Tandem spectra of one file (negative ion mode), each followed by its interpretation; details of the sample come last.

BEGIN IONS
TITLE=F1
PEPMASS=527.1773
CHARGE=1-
57.0345 40 C3H5O-
71.0501 18 C4H7O-
99.0451 35 C5H7O2-
101.0246 8 C4H5O3-
121.0295 11 C7H5O2-
125.0245 25 C6H5O3-
134.0374 27 C8H6O2-•
149.0971 7 C10H13O-
221.0820 100 C12H13O4-
305.0887 9 C12H17O9-
END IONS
Ion formula C24H31O13-; adduct and structure open. Estimated probability 0.99. Energy setting: 27.5.

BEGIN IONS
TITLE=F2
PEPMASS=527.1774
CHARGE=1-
57.0345 99 C3H5O-
59.0138 94 C2H3O2-
71.0138 5 C3H3O2-
88.9879 27 C2HO4-
99.0452 100 C5H7O2-
101.0244 19 C4H5O3-
116.9283 11
125.0244 36 C6H5O3-
135.0447 11 C8H7O2-
527.1780 17 precursor
END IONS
Ion formula C24H31O13-; adduct and structure open. Estimated probability 1.00. Energy setting: 27.5.

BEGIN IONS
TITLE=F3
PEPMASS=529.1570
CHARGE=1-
57.0345 60 C3H5O-
59.0138 83 C2H3O2-
71.0137 26 C3H3O2-
73.0294 51 C3H5O2-
99.0451 48 C5H7O2-
101.0244 62 C4H5O3-
113.0245 16 C5H5O3-
125.0244 30 C6H5O3-
341.1242 100 C16H21O8-
383.1353 16 C18H23O9-
END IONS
C23H29O14-; most likely C23H30O14 as [M-H]-. No structure assigned. Estimated probability 0.94. Energy setting: 27.5.

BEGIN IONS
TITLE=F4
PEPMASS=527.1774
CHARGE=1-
57.0345 66 C3H5O-
59.0138 63 C2H3O2-
99.0451 61 C5H7O2-
101.0244 29 C4H5O3-
113.0242 19 C5H5O3-
125.0243 34 C6H5O3-
134.0376 23 C8H6O2-•
161.0242 33 C9H5O3-
161.0453 34 C6H9O5-
221.0820 100 C12H13O4-
END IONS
Ion formula C24H31O13-; adduct and structure open. Estimated probability 0.99. Energy setting: 27.5.

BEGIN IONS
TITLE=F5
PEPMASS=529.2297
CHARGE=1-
57.0345 70 C3H5O-
59.0138 100 C2H3O2-
71.0138 22 C3H3O2-
99.0451 98 C5H7O2-
101.0244 41 C4H5O3-
113.0244 19 C5H5O3-
125.0244 58 C6H5O3-
341.1245 26 C16H21O8-
427.1984 25 C21H31O9-
529.2298 37 precursor
END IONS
Ion formula C25H37O12-; adduct and structure open. Estimated probability 1.00. Energy setting: 27.5.

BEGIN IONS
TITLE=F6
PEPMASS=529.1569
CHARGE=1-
57.0345 100 C3H5O-
59.0138 93 C2H3O2-
99.0451 100 C5H7O2-
101.0246 22 C4H5O3-
125.0244 44 C6H5O3-
143.0352 3
161.0457 5 C6H9O5-
341.1237 6 C16H21O8-
383.1372 3
485.1665 6 C22H29O12-
END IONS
C23H29O14-; most likely C23H30O14 as [M-H]-. No structure assigned. Estimated probability 0.94. Energy setting: 27.5.

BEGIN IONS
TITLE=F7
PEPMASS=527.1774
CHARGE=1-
57.0345 95 C3H5O-
59.0138 92 C2H3O2-
99.0451 100 C5H7O2-
101.0244 18 C4H5O3-
103.0036 8 C3H3O4-
119.0501 35 C8H7O-
125.0245 43 C6H5O3-
145.0298 12 C9H5O2-
163.0399 48 C9H7O3-
483.1884 4 C23H31O11-
END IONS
Ion formula C24H31O13-; adduct and structure open. Estimated probability 1.00. Energy setting: 27.5.

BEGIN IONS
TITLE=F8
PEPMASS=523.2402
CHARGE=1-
59.0138 75 C2H3O2-
71.0136 9 C3H3O2-
73.0295 5 C3H5O2-
85.0295 5 C4H5O2-
89.0243 5 C3H5O3-
99.0088 3
101.0244 15 C4H5O3-
113.0245 7 C5H5O3-
463.2183 5 C21H35O11-
479.2502 100 C22H39O11-
END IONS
Ion formula C23H39O13-; adduct and structure open. Estimated probability 0.95. Energy setting: 27.5.

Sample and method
Organism listed for the study: Astragalus membranaceus
Instrument: Q Exactive
Study: Reference metabolome of Astragalus membranaceus, several tissues, redundant spectra removed
